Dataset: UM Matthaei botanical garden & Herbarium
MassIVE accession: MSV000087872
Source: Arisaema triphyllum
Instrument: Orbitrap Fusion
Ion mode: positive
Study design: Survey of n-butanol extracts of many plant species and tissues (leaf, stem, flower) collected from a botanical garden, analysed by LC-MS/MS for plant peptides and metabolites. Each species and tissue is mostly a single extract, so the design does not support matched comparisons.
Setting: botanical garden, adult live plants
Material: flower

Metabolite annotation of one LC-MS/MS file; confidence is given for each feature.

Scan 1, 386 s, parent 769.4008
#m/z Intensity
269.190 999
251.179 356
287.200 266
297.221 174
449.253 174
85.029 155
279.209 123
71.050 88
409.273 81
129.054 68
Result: Ion formula C39H61O15+; adduct and structure open. Likely class: Steroids and steroid derivatives. Estimated probability 0.98.
Annotated peaks: 449.253 = C25H37O7+; 409.273 = C27H37O3+; 297.221 = C21H29O+; 85.029 = C4H5O2+; 71.050 = C4H7O+

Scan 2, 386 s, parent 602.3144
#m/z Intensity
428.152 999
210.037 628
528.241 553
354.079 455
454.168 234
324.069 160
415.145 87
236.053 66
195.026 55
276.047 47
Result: No annotation.

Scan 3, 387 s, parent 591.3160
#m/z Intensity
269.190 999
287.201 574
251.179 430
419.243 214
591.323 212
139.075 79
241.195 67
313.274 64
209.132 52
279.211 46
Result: Ion formula C32H47O10+; adduct and structure open. Estimated probability 0.94.
Annotated peaks: 591.323 = C32H47O10+ (precursor); 419.243 = C24H35O6+; 313.274 = C19H37O3+; 279.211 = C21H27+; 241.195 = C18H25+; 209.132 = C16H17+; 139.075 = C8H11O2+

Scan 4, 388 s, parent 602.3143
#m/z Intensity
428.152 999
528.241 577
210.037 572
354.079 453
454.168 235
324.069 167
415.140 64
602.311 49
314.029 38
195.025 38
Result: Not annotated.

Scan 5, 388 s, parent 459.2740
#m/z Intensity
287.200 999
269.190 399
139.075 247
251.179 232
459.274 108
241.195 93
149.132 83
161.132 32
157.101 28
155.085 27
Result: Ion formula C27H39O6+; adduct and structure open. Likely class: Steroids and steroid derivatives. Estimated probability 1.00.
Annotated peaks: 459.274 = C27H39O6+ (precursor); 241.195 = C18H25+; 149.132 = C11H17+; 139.075 = C8H11O2+

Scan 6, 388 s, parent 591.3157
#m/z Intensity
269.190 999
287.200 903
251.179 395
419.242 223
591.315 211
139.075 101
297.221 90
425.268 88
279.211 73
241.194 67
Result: Ion formula C32H47O10+; adduct and structure open. Estimated probability 0.94.
Annotated peaks: 591.315 = C32H47O10+ (precursor); 425.268 = C27H37O4+; 419.242 = C24H35O6+; 297.221 = C21H29O+; 279.211 = C21H27+; 241.194 = C18H25+; 139.075 = C8H11O2+

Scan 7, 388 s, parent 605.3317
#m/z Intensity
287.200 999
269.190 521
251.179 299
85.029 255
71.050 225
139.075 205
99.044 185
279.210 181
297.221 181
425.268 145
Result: Ion formula C33H49O10+; adduct and structure open. Likely class: Steroids and steroid derivatives. Estimated probability 0.98.
Annotated peaks: 425.268 = C27H37O4+; 297.221 = C21H29O+; 279.210 = C21H27+; 139.075 = C8H11O2+; 99.044 = C5H7O2+; 85.029 = C4H5O2+; 71.050 = C4H7O+

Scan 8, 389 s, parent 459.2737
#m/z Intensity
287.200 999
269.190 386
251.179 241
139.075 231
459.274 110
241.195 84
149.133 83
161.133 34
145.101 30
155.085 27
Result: Ion formula C27H39O6+; adduct and structure open. Likely class: Steroids and steroid derivatives. Estimated probability 1.00.
Annotated peaks: 459.274 = C27H39O6+ (precursor); 241.195 = C18H25+; 149.133 = C11H17+; 139.075 = C8H11O2+

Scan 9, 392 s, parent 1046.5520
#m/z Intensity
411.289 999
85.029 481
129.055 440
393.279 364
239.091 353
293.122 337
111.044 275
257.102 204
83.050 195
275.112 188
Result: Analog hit: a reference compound | CC1CCC2(OC1)OC1CC3C4CC=C5CC(OC6OC(C)C(OC7OC(C)C(OC8OC(CO)C(O)C(O)C8O)C(O)C7O)C(O)C6OC6OC(C)C(O)C(O)C6O)CCC5(C)C4CCC3(C)C1(O)C2C | [M+NH4]+ | delta -2.0157 | -H2. Ion C51H84NO21+, neutral C51H80O21. The scaffold is a hypothesis.
Annotated peaks: 411.289 = C27H39O3+; 393.279 = C27H37O2+; 293.122 = C12H21O8+; 275.112 = C12H19O7+; 257.102 = C12H17O6+; 239.091 = C12H15O5+; 111.044 = C6H7O2+; 85.029 = C4H5O2+; 83.050 = C5H7O+

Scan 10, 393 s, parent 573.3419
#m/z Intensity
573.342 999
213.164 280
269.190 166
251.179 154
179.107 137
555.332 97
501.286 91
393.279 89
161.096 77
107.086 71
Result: Ion formula C33H49O8+; adduct and structure open. Estimated probability 0.98.
Ranked candidates: C=C(CCC1=C(C)C2C(CC3C4CC=C5CC(O)CC(O)C5(C)C4CCC32C)O1)COC1OC(CO)C(O)C(O)C1O as [M+H-H2O]+ (6%); C=C1CCC2(OC1)OC1CC3C4CC=C5CC(OC6OC(CO)C(O)C(O)C6O)CCC5(C)C4C=CC3(C)C1C2C as [M+H]+ (in silico) (5%); CC(=O)OC1CCC2(C)C(=CCC3C2CCC2(C)C3C(OC(C)=O)C3OC4(OCC(C)CC4OC(C)=O)C(C)C32)C1 as [M+H]+ (3%); none of these (86%)
Annotated peaks: 573.342 = C33H49O8+ (precursor); 555.332 = C33H47O7+ (loss of H2O); 501.286 = C29H41O7+ (loss of C4H8O); 393.279 = C27H37O2+; 213.164 = C16H21+; 179.107 = C11H15O2+; 161.096 = C11H13O+; 107.086 = C8H11+

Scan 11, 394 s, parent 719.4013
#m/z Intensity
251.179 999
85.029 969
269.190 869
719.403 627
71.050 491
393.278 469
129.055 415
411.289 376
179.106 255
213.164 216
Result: Ion formula C39H59O12+; adduct and structure open. Likely class: Steroids and steroid derivatives. Estimated probability 1.00.
Annotated peaks: 719.403 = C39H59O12+ (precursor); 411.289 = C27H39O3+; 393.278 = C27H37O2+; 213.164 = C16H21+; 179.106 = C11H15O2+; 85.029 = C4H5O2+; 71.050 = C4H7O+

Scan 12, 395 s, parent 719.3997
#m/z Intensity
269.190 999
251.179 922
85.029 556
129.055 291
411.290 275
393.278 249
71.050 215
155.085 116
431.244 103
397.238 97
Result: Ion formula C39H59O12+; adduct and structure open. Likely class: Steroids and steroid derivatives. Estimated probability 1.00.
Annotated peaks: 431.244 = C25H35O6+; 411.290 = C27H39O3+; 397.238 = C25H33O4+; 393.278 = C27H37O2+; 155.085 = C12H11+; 85.029 = C4H5O2+; 71.050 = C4H7O+

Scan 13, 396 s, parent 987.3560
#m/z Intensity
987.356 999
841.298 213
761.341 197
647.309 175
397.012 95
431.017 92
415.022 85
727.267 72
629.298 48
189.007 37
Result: Unassigned.

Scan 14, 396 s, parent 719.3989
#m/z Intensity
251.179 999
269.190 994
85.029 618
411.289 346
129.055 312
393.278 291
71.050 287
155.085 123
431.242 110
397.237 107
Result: Ion formula C39H59O12+; adduct and structure open. Likely class: Steroids and steroid derivatives. Estimated probability 1.00.
Annotated peaks: 431.242 = C25H35O6+; 411.289 = C27H39O3+; 397.237 = C25H33O4+; 393.278 = C27H37O2+; 155.085 = C12H11+; 85.029 = C4H5O2+; 71.050 = C4H7O+

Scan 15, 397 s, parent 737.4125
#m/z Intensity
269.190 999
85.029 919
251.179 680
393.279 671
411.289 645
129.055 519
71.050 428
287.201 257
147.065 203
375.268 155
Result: Ion formula C39H61O13+; adduct and structure open. Likely class: Steroids and steroid derivatives. Estimated probability 0.99.
Annotated peaks: 411.289 = C27H39O3+; 393.279 = C27H37O2+; 375.268 = C27H35O+; 147.065 = C6H11O4+; 85.029 = C4H5O2+; 71.050 = C4H7O+

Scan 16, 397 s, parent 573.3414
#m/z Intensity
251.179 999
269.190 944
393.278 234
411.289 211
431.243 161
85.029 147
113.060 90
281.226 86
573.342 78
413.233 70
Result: Ion formula C33H49O8+; adduct and structure open. Estimated probability 1.00.
Annotated peaks: 573.342 = C33H49O8+ (precursor); 431.243 = C25H35O6+; 413.233 = C25H33O5+; 411.289 = C27H39O3+; 393.278 = C27H37O2+; 281.226 = C21H29+; 113.060 = C6H9O2+; 85.029 = C4H5O2+

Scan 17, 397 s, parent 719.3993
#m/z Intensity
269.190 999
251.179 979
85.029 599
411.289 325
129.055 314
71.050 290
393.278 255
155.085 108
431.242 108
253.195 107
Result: Ion formula C39H59O12+; adduct and structure open. Likely class: Steroids and steroid derivatives. Estimated probability 1.00.
Annotated peaks: 431.242 = C25H35O6+; 411.289 = C27H39O3+; 393.278 = C27H37O2+; 253.195 = C19H25+; 155.085 = C12H11+; 85.029 = C4H5O2+; 71.050 = C4H7O+

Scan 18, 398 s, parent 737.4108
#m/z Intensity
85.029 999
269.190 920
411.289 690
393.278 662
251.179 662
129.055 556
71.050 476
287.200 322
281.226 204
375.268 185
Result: Ion formula C39H61O13+; adduct and structure open. Likely class: Steroids and steroid derivatives. Estimated probability 0.99.
Annotated peaks: 411.289 = C27H39O3+; 393.278 = C27H37O2+; 375.268 = C27H35O+; 281.226 = C21H29+; 85.029 = C4H5O2+; 71.050 = C4H7O+

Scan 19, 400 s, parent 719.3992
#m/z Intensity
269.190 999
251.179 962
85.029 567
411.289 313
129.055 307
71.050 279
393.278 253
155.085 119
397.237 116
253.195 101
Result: Ion formula C39H59O12+; adduct and structure open. Likely class: Steroids and steroid derivatives. Estimated probability 1.00.
Annotated peaks: 411.289 = C27H39O3+; 397.237 = C25H33O4+; 393.278 = C27H37O2+; 253.195 = C19H25+; 155.085 = C12H11+; 85.029 = C4H5O2+; 71.050 = C4H7O+

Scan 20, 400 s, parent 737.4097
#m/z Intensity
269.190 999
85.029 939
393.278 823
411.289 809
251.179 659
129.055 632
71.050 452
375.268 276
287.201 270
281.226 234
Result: Ion formula C39H61O13+; adduct and structure open. Likely class: Steroids and steroid derivatives. Estimated probability 0.99.
Annotated peaks: 411.289 = C27H39O3+; 393.278 = C27H37O2+; 375.268 = C27H35O+; 281.226 = C21H29+; 85.029 = C4H5O2+; 71.050 = C4H7O+

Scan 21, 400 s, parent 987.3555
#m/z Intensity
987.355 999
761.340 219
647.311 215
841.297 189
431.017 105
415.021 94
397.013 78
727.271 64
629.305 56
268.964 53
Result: Not annotated.

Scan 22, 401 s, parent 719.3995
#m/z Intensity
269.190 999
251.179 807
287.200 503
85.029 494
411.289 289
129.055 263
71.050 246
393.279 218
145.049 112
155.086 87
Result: Ion formula C39H59O12+; adduct and structure open. Likely class: Steroids and steroid derivatives. Estimated probability 1.00.
Annotated peaks: 411.289 = C27H39O3+; 393.279 = C27H37O2+; 155.086 = C12H11+; 85.029 = C4H5O2+; 71.050 = C4H7O+

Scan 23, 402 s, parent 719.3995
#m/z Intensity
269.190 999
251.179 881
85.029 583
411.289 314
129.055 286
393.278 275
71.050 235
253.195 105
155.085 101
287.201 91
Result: Ion formula C39H59O12+; adduct and structure open. Likely class: Steroids and steroid derivatives. Estimated probability 1.00.
Annotated peaks: 411.289 = C27H39O3+; 393.278 = C27H37O2+; 253.195 = C19H25+; 155.085 = C12H11+; 85.029 = C4H5O2+; 71.050 = C4H7O+

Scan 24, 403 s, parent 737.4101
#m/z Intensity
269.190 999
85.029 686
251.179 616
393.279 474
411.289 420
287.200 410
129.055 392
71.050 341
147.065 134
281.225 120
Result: Ion formula C39H61O13+; adduct and structure open. Likely class: Steroids and steroid derivatives. Estimated probability 0.99.
Annotated peaks: 411.289 = C27H39O3+; 393.279 = C27H37O2+; 147.065 = C6H11O4+; 85.029 = C4H5O2+; 71.050 = C4H7O+

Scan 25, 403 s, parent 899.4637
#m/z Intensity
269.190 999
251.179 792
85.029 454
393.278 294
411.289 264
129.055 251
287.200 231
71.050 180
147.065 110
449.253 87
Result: Ion formula C45H71O18+; adduct and structure open. Likely class: Steroids and steroid derivatives. Estimated probability 0.96.
Annotated peaks: 449.253 = C25H37O7+; 411.289 = C27H39O3+; 393.278 = C27H37O2+; 147.065 = C6H11O4+; 85.029 = C4H5O2+; 71.050 = C4H7O+

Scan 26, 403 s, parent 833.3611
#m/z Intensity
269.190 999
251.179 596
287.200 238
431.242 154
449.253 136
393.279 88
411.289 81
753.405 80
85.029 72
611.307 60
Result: Ion formula C39H61O17S+; adduct and structure open. Likely class: Steroids and steroid derivatives. Estimated probability 0.93.
Annotated peaks: 753.405 = C39H61O14+ (loss of SO3); 611.307 = C31H47O12+; 449.253 = C25H37O7+; 431.242 = C25H35O6+; 411.289 = C27H39O3+; 393.279 = C27H37O2+; 85.029 = C4H5O2+

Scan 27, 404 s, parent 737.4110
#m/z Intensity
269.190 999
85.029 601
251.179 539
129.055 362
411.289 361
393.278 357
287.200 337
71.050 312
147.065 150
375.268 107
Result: Ion formula C39H61O13+; adduct and structure open. Likely class: Steroids and steroid derivatives. Estimated probability 0.99.
Annotated peaks: 411.289 = C27H39O3+; 393.278 = C27H37O2+; 375.268 = C27H35O+; 147.065 = C6H11O4+; 85.029 = C4H5O2+; 71.050 = C4H7O+

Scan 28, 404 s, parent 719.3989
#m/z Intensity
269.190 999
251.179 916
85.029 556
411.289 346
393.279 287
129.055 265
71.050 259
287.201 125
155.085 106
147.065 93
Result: Ion formula C39H59O12+; adduct and structure open. Likely class: Steroids and steroid derivatives. Estimated probability 1.00.
Annotated peaks: 411.289 = C27H39O3+; 393.279 = C27H37O2+; 155.085 = C12H11+; 147.065 = C6H11O4+; 85.029 = C4H5O2+; 71.050 = C4H7O+

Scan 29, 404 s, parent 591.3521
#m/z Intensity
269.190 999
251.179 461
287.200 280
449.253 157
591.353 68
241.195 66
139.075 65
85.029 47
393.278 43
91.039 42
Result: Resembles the [M+H]+ spectrum of (1beta,3beta,9xi,11alpha,14xi)-1,3,11-Trihydroxyfurosta-5,20(22),25-trien-27-yl beta-D-glucopyranoside (C=C(CCC1=C(C)C2C(CC3C4CC=C5CC(O)CC(O)C5(C)C4C(O)CC32C)O1)COC1OC(CO)C(O)C(O)C1O, m/z 607.3477); the precursor differs by -O. Likely C33H50O9, observed as [M+H]+. Treat the relationship as a lead only.
Annotated peaks: 591.353 = C33H51O9+ (precursor); 393.278 = C27H37O2+; 139.075 = C8H11O2+; 85.029 = C4H5O2+

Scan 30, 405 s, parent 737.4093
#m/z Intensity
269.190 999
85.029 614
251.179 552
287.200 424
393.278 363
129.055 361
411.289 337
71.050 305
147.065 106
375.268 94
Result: Ion formula C39H61O13+; adduct and structure open. Likely class: Steroids and steroid derivatives. Estimated probability 0.99.
Annotated peaks: 411.289 = C27H39O3+; 393.278 = C27H37O2+; 375.268 = C27H35O+; 147.065 = C6H11O4+; 85.029 = C4H5O2+; 71.050 = C4H7O+

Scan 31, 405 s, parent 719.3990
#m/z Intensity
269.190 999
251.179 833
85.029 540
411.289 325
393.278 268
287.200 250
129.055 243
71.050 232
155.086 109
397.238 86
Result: Ion formula C39H59O12+; adduct and structure open. Likely class: Steroids and steroid derivatives. Estimated probability 1.00.
Annotated peaks: 411.289 = C27H39O3+; 397.238 = C25H33O4+; 393.278 = C27H37O2+; 155.086 = C12H11+; 85.029 = C4H5O2+; 71.050 = C4H7O+

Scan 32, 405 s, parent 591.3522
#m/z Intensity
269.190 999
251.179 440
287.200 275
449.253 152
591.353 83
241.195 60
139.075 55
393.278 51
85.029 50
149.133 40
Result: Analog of (1beta,3beta,9xi,11alpha,14xi)-1,3,11-Trihydroxyfurosta-5,20(22),25-trien-27-yl beta-D-glucopyranoside (C=C(CCC1=C(C)C2C(CC3C4CC=C5CC(O)CC(O)C5(C)C4C(O)CC32C)O1)COC1OC(CO)C(O)C(O)C1O); mass difference -15.9949, -O. That gives C33H50O9 ([M+H]+). The formula is firmer than the structure.
Annotated peaks: 591.353 = C33H51O9+ (precursor); 393.278 = C27H37O2+; 139.075 = C8H11O2+; 85.029 = C4H5O2+

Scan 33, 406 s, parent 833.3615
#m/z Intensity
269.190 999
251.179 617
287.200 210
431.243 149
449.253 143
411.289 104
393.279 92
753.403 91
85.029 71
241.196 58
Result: Ion formula C39H61O17S+; adduct and structure open. Likely class: Steroids and steroid derivatives. Estimated probability 0.93.
Annotated peaks: 753.403 = C39H61O14+ (loss of SO3); 449.253 = C25H37O7+; 431.243 = C25H35O6+; 411.289 = C27H39O3+; 393.279 = C27H37O2+; 241.196 = C18H25+; 85.029 = C4H5O2+

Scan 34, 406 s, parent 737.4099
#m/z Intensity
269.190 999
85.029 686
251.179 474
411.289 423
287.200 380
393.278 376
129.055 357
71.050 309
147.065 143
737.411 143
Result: Ion formula C39H61O13+; adduct and structure open. Likely class: Steroids and steroid derivatives. Estimated probability 0.99.
Annotated peaks: 737.411 = C39H61O13+ (precursor); 411.289 = C27H39O3+; 393.278 = C27H37O2+; 147.065 = C6H11O4+; 85.029 = C4H5O2+; 71.050 = C4H7O+

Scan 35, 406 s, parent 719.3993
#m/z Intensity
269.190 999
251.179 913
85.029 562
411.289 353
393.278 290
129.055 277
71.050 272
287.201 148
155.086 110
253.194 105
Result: Ion formula C39H59O12+; adduct and structure open. Likely class: Steroids and steroid derivatives. Estimated probability 1.00.
Annotated peaks: 411.289 = C27H39O3+; 393.278 = C27H37O2+; 253.194 = C19H25+; 155.086 = C12H11+; 85.029 = C4H5O2+; 71.050 = C4H7O+

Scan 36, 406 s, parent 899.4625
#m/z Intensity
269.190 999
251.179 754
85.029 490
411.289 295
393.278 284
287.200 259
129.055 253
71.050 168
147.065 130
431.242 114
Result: Ion formula C45H71O18+; adduct and structure open. Likely class: Steroids and steroid derivatives. Estimated probability 0.96.
Annotated peaks: 431.242 = C25H35O6+; 411.289 = C27H39O3+; 393.278 = C27H37O2+; 147.065 = C6H11O4+; 85.029 = C4H5O2+; 71.050 = C4H7O+

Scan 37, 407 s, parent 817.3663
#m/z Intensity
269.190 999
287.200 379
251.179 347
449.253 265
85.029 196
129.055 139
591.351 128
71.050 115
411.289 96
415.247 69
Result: Not annotated.

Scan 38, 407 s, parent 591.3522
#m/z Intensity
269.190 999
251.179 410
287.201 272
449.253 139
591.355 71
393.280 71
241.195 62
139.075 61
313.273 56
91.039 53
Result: Ion formula C33H51O9+; adduct and structure open. Likely class: Steroids and steroid derivatives. Estimated probability 1.00.
Annotated peaks: 591.355 = C33H51O9+ (precursor); 449.253 = C25H37O7+; 313.273 = C19H37O3+; 241.195 = C18H25+; 139.075 = C8H11O2+; 91.039 = C3H7O3+
